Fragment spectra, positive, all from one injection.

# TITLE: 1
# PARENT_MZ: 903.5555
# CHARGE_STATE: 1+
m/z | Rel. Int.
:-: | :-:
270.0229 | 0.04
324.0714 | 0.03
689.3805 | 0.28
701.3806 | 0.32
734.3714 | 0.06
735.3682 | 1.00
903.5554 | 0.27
No annotation. RT = 11.3 min

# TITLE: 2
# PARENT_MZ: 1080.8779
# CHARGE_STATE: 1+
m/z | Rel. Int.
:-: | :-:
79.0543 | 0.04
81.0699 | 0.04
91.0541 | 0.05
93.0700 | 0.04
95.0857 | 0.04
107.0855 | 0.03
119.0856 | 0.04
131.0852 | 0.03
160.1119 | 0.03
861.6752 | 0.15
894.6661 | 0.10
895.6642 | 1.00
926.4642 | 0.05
No confident match or formula. RT = 11.1 min

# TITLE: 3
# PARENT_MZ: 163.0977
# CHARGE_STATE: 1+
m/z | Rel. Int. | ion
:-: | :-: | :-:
54.0341 | 0.79 | C3H4N+
81.0448 | 1.00 | C4H5N2+
82.0526 | 0.76 | 
95.0606 | 0.05 | C5H7N2+
98.0715 | 0.05 | C4H8N3+
107.0858 | 0.03 | 
121.1013 | 0.03 | 
122.0714 | 0.67 | C6H8N3+
122.0964 | 0.18 | 
123.0791 | 0.75 | 
136.0867 | 0.07 | C7H10N3+
140.0816 | 0.32 | 
145.1012 | 0.03 | 
163.0980 | 0.78 | precursor
The ion is C8H11N4+. RT = 11.3 min

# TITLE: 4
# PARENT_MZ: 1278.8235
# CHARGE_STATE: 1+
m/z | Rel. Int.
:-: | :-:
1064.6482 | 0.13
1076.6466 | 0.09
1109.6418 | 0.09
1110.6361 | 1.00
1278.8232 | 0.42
No annotation. RT = 11.0 min

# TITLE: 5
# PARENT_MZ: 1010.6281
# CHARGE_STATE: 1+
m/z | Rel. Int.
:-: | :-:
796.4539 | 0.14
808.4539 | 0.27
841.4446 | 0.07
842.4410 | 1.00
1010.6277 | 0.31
No confident match or formula. RT = 11.3 min

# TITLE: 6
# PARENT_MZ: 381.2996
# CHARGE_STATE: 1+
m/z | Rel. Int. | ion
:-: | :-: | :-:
55.0545 | 0.22 | C4H7+
57.0701 | 0.17 | C4H9+
67.0542 | 0.22 | C5H7+
69.0699 | 0.52 | C5H9+
71.0856 | 0.08 | C5H11+
81.0699 | 0.35 | C6H9+
83.0856 | 0.45 | C6H11+
93.0701 | 0.12 | C7H9+
95.0857 | 0.53 | C7H11+
97.0651 | 0.07 | C6H9O+
97.1014 | 0.34 | C7H13+
107.0857 | 0.11 | C8H11+
109.1014 | 0.35 | C8H13+
111.1170 | 0.12 | C8H15+
121.1012 | 0.19 | 
123.0806 | 0.07 | 
123.1169 | 0.12 | C9H15+
135.1166 | 0.18 | C10H15+
149.1325 | 0.08 | C11H17+
151.1480 | 0.08 | C11H19+
265.2527 | 0.17 | C18H33O+
381.2981 | 1.00 | precursor
The ion is C23H41O4+. RT = 11.1 min

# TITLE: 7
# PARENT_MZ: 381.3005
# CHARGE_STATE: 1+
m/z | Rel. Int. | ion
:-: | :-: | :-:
55.0545 | 0.25 | C4H7+
57.0701 | 0.15 | C4H9+
67.0542 | 0.26 | C5H7+
69.0698 | 0.52 | C5H9+
71.0855 | 0.08 | C5H11+
79.0543 | 0.06 | C6H7+
81.0700 | 0.41 | C6H9+
83.0856 | 0.47 | C6H11+
85.1013 | 0.06 | C6H13+
93.0701 | 0.12 | C7H9+
95.0857 | 0.55 | C7H11+
97.1014 | 0.36 | C7H13+
107.0858 | 0.10 | C8H11+
109.1014 | 0.32 | C8H13+
111.1170 | 0.13 | C8H15+
121.1012 | 0.21 | 
123.1169 | 0.12 | C9H15+
135.1166 | 0.18 | C10H15+
149.1324 | 0.09 | C11H17+
247.2419 | 0.07 | C18H31+
265.2524 | 0.19 | C18H33O+
381.2990 | 1.00 | precursor
The ion is C23H41O4+. Likely class: Glycerolipids. RT = 11.0 min

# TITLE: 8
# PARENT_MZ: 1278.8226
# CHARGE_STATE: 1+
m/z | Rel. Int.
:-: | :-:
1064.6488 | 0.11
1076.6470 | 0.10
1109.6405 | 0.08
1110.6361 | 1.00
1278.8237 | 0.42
No annotation. RT = 11.3 min

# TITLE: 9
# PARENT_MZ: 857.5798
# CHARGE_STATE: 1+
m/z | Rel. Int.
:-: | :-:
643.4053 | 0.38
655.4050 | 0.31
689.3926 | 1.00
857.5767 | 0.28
Not annotated. RT = 11.3 min

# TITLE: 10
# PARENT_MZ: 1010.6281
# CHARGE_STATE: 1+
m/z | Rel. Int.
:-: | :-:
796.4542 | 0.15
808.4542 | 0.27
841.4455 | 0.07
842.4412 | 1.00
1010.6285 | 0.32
No annotation. RT = 11.1 min

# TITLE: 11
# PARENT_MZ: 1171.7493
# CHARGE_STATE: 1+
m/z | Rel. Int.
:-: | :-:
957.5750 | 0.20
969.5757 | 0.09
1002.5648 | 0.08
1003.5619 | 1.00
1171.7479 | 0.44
Not annotated. RT = 11.2 min

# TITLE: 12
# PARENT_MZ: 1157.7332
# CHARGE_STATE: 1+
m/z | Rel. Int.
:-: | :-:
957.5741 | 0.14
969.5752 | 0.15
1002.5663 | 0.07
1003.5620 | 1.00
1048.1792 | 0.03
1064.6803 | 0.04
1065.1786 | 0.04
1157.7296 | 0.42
Unknown. RT = 11.2 min

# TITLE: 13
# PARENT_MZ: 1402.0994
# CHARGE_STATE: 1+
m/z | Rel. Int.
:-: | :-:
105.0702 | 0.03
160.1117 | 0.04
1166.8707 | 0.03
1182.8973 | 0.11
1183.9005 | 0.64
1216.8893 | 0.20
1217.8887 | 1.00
Unassigned. RT = 11.3 min

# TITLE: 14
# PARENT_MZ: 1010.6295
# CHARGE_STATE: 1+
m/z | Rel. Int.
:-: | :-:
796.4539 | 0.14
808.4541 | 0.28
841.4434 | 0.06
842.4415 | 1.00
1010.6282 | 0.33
Unknown. RT = 11.0 min

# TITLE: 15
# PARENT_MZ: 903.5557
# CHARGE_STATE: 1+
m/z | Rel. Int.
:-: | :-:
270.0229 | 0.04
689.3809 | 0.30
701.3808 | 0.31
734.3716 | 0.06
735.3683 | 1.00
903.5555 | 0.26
No confident match or formula. RT = 11.0 min

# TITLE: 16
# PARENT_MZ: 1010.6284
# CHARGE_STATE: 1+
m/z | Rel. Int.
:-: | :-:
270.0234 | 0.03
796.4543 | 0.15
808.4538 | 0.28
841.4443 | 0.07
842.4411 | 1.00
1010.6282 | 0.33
Not annotated. RT = 11.2 min

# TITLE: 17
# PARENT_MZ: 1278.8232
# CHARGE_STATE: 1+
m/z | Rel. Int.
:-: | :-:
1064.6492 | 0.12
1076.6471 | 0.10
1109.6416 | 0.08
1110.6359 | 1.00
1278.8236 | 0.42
No confident match or formula. RT = 11.1 min

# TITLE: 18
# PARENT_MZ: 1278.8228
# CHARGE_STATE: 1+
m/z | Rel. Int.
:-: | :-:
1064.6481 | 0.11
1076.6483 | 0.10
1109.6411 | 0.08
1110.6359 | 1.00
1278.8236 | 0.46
Not annotated. RT = 11.2 min

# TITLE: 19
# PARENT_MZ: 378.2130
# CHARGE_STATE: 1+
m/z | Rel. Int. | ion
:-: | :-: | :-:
55.0545 | 0.21 | C4H7+
57.0337 | 0.29 | C3H5O+
59.0493 | 0.20 | C3H7O+
69.0700 | 0.17 | C5H9+
73.0649 | 0.14 | C4H9O+
81.0699 | 0.15 | C6H9+
85.0649 | 0.20 | C5H9O+
95.0857 | 0.28 | C7H11+
97.0651 | 1.00 | C6H9O+
99.0443 | 0.68 | C5H7O2+
99.0808 | 0.20 | C6H11O+
101.0600 | 0.38 | C5H9O2+
107.0859 | 0.15 | C8H11+
109.0650 | 0.24 | C7H9O+
109.1014 | 0.18 | C8H13+
111.0442 | 0.17 | C6H7O2+
111.0805 | 0.28 | C7H11O+
113.0599 | 0.35 | C6H9O2+
115.0756 | 0.34 | C6H11O2+
123.0805 | 0.51 | 
125.0595 | 0.21 | C7H9O2+
141.0910 | 0.18 | C8H13O2+
The ion is C17H32NO8+. RT = 11.0 min.
Candidates for C17H28O8 [M+NH4]+, with the chance of each: C(OCC(COCC1CO1)(COCC1CO1)COCC1CO1)C1CO1 25%; something else 75%

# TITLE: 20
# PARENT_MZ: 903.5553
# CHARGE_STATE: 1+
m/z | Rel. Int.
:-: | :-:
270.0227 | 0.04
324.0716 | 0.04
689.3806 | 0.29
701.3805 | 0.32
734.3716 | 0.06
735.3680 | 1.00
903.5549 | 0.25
Unassigned. RT = 11.2 min

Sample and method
Source given for the study: environmental samples
Acquired on: Q Exactive
Run details: setting: pier surface seawater; extract: solid phase extraction (PPL); method: positive mode, MS2 DDA, Q Exactive; material: surface seawater dissolved organic matter
Study: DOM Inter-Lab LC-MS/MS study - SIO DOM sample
Tags: DOM, LC-MS/MS, Inter-Lab comparison
